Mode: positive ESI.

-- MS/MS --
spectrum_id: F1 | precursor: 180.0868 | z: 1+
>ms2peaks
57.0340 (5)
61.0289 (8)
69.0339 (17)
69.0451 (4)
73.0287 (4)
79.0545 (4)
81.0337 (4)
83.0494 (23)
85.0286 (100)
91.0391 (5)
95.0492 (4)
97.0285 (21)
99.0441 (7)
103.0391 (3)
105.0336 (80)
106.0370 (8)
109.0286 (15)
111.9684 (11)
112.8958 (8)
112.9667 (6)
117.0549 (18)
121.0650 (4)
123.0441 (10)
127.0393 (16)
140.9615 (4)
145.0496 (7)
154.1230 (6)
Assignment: Peaks explained: 85.0286 C4H5O2+, 83.0494 C5H7O+. The ion is C6H14NO5+. Estimated probability 0.99. RT = 13 s

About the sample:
Organism or sample type: Mus musculus
Instrument: Q Exactive
This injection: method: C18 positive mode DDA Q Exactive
Study: Maternal Infant Mouse Antibiotics
Tags: antibiotics, milk
